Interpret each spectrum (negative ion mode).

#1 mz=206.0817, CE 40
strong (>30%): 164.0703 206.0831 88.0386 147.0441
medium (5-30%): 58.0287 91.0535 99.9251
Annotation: No confident match or formula. tR 7.2 min.

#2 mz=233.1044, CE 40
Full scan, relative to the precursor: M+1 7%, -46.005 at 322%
strong (>30%): 153.0656 [C7H9N2O2-]
medium (5-30%): 67.0291 [C3H3N2-] 165.0544 125.0353 [C5H5N2O2-] 147.0453 186.9469 151.0501 [C7H7N2O2-] 205.0763 188.9444 153.0920 165.1283 190.0982 [C10H12N3O-] 221.0993 152.0573
weak (<5%): 81.0455
Annotation: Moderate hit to Cyclo(his-pro), O=C1NC(Cc2cnc[nH]2)C(=O)N2CCCC12; C11H14N4O2 as [M-H]-. The formula is firmer than the structure. tR 7.2 min.

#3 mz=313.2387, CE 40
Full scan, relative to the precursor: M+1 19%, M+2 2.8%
strong (>30%): 313.2384 [C18H33O4- (precursor)]
medium (5-30%): 183.1381 [C11H19O2-] 99.0801 [C6H11O-] 129.0907 [C7H13O2-] 295.2288
weak (<5%): 201.1129 277.2144 [C18H29O2-] 195.1386 [C12H19O2-] 58.0051 219.8844 219.9274 184.0454 194.9893 71.8831
Annotation: [M-H]- of C18H34O4. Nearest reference: FA 18:1;O2; the fit is partial. The places of the oxygens and of any double bond are not determined. tR 7.2 min.

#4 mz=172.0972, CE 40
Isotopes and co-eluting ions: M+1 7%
strong (>30%): 130.0862 [C6H12NO2-] 172.0979 [C8H14NO3- (precursor)]
medium (5-30%): 144.0443 99.9249 87.0023 88.0393 [C3H6NO2-] 127.9554 115.9199
weak (<5%): 130.1085 60.0554 111.0799 128.0713 128.1067 126.0933 125.8512
Annotation: Ion C8H14NO3-, likely [M-H]- of C8H15NO3; structure open. Class: Carboxylic acids and derivatives. (p = 1.00). tR 7.2 min.
Possible structures for C8H15NO3 [M-H]- (probability): N-acetyl-l-leucine, CC(=O)NC(CC(C)C)C(=O)O, p=0.38 | N-Acetyl-allo-isoleucine, CCC(C)C(NC(C)=O)C(=O)O, p=0.06 | N-acetyl-d-norleucine, CCCCC(NC(C)=O)C(=O)O, p=0.04 | not listed, p=0.52

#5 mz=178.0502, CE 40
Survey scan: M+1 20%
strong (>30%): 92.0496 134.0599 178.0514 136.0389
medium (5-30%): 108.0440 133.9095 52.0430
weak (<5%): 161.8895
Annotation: Not annotated. tR 7.2 min.

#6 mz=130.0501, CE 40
strong (>30%): 88.0393 [C3H6NO2-] 61.9872
medium (5-30%): 130.0514 86.0597 [C4H8NO-] 84.0802
Annotation: The ion is C5H8NO3-. Class: Carboxylic acids and derivatives. (p = 0.98). tR 7.2 min.

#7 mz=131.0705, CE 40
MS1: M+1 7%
strong (>30%): 131.0700 [C6H11O3- (precursor)] 85.0647 [C5H9O-]
weak (<5%): 85.0279 [C4H5O2-] 87.0434 [C4H7O2-] 113.9247 69.0333 113.0584 129.0553 61.0075 126.9932
Annotation: The ion is C6H11O3-. Class: Fatty Acyls. (p = 1.00). tR 7.2 min.

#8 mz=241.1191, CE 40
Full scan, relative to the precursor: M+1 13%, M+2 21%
strong (>30%): 241.1182 [C11H17N2O4- (precursor)] 197.1282 [C10H17N2O2-]
medium (5-30%): 82.0288 [C4H4NO-] 141.1023 [C7H13N2O-] 130.0858 [C6H12NO2-] 112.0393 [C5H6NO2-]
weak (<5%): 127.0500 [C5H7N2O2-] 169.0965 [C8H13N2O2-] 169.1300 150.9161 110.0229 70.0283 181.0974
Annotation: Ion C11H17N2O4-, likely [M-H]- of C11H18N2O4; structure open. Class: Carboxylic acids and derivatives. (p = 0.99). tR 7.2 min.
Possible structures for C11H18N2O4 [M-H]- (probability): Pyroglutamylleucine, CC(C)CC(NC(=O)C1CCC(=O)N1)C(=O)O, p=0.41 | PyroglutamylIsoleucine, CCC(C)C(NC(=O)C1CCC(=O)N1)C(=O)O, p=0.28 | 2-[(5-oxopyrrolidine-2-carbonyl)amino]hexanoic acid, CCCCC(NC(=O)C1CCC(=O)N1)C(=O)O, p=0.05 | not listed, p=0.26

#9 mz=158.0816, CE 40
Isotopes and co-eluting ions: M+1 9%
strong (>30%): 158.0815 [C7H12NO3- (precursor)]
medium (5-30%): 114.0910 [C6H12NO-] 116.0698 [C5H10NO2-]
weak (<5%): 130.0867 [C6H12NO2-] 113.9386 99.9243 88.0390 [C3H6NO2-] 128.0720 71.0584 74.0232 [C2H4NO2-]
Annotation: The ion is C7H12NO3-. (p = 1.00). tR 7.2 min.

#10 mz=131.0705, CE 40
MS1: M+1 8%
strong (>30%): 85.0647 [C5H9O-] 131.0700 [C6H11O3- (precursor)]
weak (<5%): 69.0331 [C4H5O-] 87.0436 [C4H7O2-] 113.9249 129.0543 85.0284 113.0599 82.0859 50.0279
Annotation: The ion is C6H11O3-. (p = 1.00). tR 7.2 min.

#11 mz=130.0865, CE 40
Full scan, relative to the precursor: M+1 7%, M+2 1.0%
strong (>30%): 130.0861 [C6H12NO2- (precursor)]
medium (5-30%): 88.0394 [C3H6NO2-]
weak (<5%): 61.9871 86.0601 [C4H8NO-] 112.0389 99.9246
Annotation: The ion is C6H12NO2-. Class: Carboxylic acids and derivatives. (p = 1.00). tR 7.2 min.

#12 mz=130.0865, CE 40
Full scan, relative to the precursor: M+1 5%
strong (>30%): 130.0860 [C6H12NO2- (precursor)]
medium (5-30%): 88.0393 [C3H6NO2-]
weak (<5%): 61.9870 86.0598 [C4H8NO-] 112.0401 96.8730 54.9213 72.9872 58.0285 [C2H4NO-]
Annotation: The ion is C6H12NO2-. Class: Carboxylic acids and derivatives. (p = 1.00). tR 7.2 min.

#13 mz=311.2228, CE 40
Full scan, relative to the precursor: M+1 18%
strong (>30%): 311.2225 [C18H31O4- (precursor)]
medium (5-30%): 223.1694 [C14H23O2-] 183.0111 293.2093 [C18H29O3-] 87.0431 [C4H7O2-] 57.0333 [C3H5O-]
weak (<5%): 171.1004 [C9H15O3-] 235.1690 [C15H23O2-] 183.1389 [C11H19O2-] 187.1589 184.0214 131.0547
Annotation: The ion is C18H31O4-. (p = 1.00). tR 7.2 min.

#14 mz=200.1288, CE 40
strong (>30%): 130.0861 [C6H12NO2-] 200.1286 [C10H18NO3- (precursor)] 156.1020 [C8H14NO2-]
medium (5-30%): 116.0706 [C5H10NO2-] 99.9241 156.1325 156.0812 183.0025 128.1069 [C7H14NO-] 74.0240 [C2H4NO2-]
Annotation: Ion C10H18NO3-, likely [M-H]- of C10H19NO3; structure open. Class: Carboxylic acids and derivatives. (p = 0.98). tR 7.2 min.
Possible structures for C10H19NO3 [M-H]- (probability): C4:0 N-Acyl Leucine, CCCC(=O)NC(CC(C)C)C(=O)O, p=0.20 | N-butyryl-isoleucine, CCCC(=O)NC(C(=O)O)C(C)CC, p=0.04 | not listed, p=0.76

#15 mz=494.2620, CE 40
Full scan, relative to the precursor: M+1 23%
strong (>30%): 494.2623 [C23H36N5O7- (precursor)] 116.0703 [C5H10NO2-]
medium (5-30%): 282.2183 185.1661 167.0447 [C7H7N2O3-] 166.0614 [C7H8N3O2-] 326.2052 [C16H28N3O4-] 124.0406 [C6H6NO2-] 218.9352 52.9382 78.9587
Annotation: Ion C23H36N5O7-, likely [M-H]- of C23H37N5O7; structure open. Class: Polypeptides. (p = 0.93). tR 7.2 min.

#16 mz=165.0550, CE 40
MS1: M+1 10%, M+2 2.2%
strong (>30%): 147.0441 [C9H7O2-] 165.0545 [C9H9O3- (precursor)]
medium (5-30%): 119.0492 [C8H7O-] 72.9920 [C2HO3-] 96.9584 121.0650
weak (<5%): 103.0538 [C8H7-] 91.0545 [C7H7-] 148.0475 121.0275 136.9314
Annotation: C9H10O3, seen as [M-H]-. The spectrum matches 3-phenyllactic acid, O=C(O)C(O)Cc1ccccc1 (MSI level 2). Ambiguous: Tropic acid (O=C(O)C(CO)c1ccccc1) fits too. (Phenylpropanoids and polyketides / Phenylpropanoic acids). tR 7.2 min.

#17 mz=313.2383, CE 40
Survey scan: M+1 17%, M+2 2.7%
strong (>30%): 313.2379 [C18H33O4- (precursor)]
medium (5-30%): 183.1383 [C11H19O2-] 129.0909 [C7H13O2-] 99.0806 [C6H11O-] 201.1120 295.2252 [C18H31O3-]
weak (<5%): 195.1382 [C12H19O2-] 277.2170 [C18H29O2-] 127.0751 [C7H11O2-] 272.1515 171.0998 58.0050 125.0965 127.1134 63.9008
Annotation: C18H34O4, [M-H]-: FA 18:1;O2 or an isomer (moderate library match). The places of the oxygens and of any double bond are not determined. tR 7.2 min.

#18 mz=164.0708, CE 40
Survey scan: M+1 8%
strong (>30%): 147.0439 [C9H7O2-] 164.0705 [C9H10NO2- (precursor)] 72.0079 [C2H2NO2-]
medium (5-30%): 120.0433 [C7H6NO-] 118.9225
weak (<5%): 103.0538 [C8H7-] 92.0485 91.0536 93.0334 121.0277 151.0487 116.9256 147.0648
Annotation: The ion is C9H10NO2-. May be an in-source fragment. (p = 1.00). tR 7.2 min.

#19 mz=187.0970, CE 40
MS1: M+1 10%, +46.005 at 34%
strong (>30%): 125.0960 [C8H13O-] 187.0963 [C9H15O4- (precursor)] 107.0491 [C7H7O-]
medium (5-30%): 97.0651 [C6H9O-] 79.9563 59.0124 [C2H3O2-]
weak (<5%): 123.0802 [C8H11O-] 142.9391 57.0333 80.9640 143.1057 169.0865 116.0499 144.0448 99.9250 59.0057
Annotation: Ion C9H15O4-, likely [M-H]- of C9H16O4; structure open. Class: Fatty Acyls. (p = 0.99). tR 7.2 min.
Possible structures for C9H16O4 [M-H]- (probability): Azelaic acid, O=C(O)CCCCCCCC(=O)O, p=0.37 | 3-ethylheptanedioic acid, CCC(CCCC(=O)O)CC(=O)O, p=0.12 | 3,4-dimethylheptanedioic acid, CC(CCC(=O)O)C(C)CC(=O)O, p=0.10 | not listed, p=0.41

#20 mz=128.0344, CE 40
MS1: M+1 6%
strong (>30%): 128.0340 [C5H6NO3- (precursor)]
weak (<5%): 82.0283 [C4H4NO-] 84.0440 [C4H6NO-] 78.9028
Annotation: The ion is C5H6NO3-. May be an in-source fragment. (p = 0.99). tR 7.2 min.
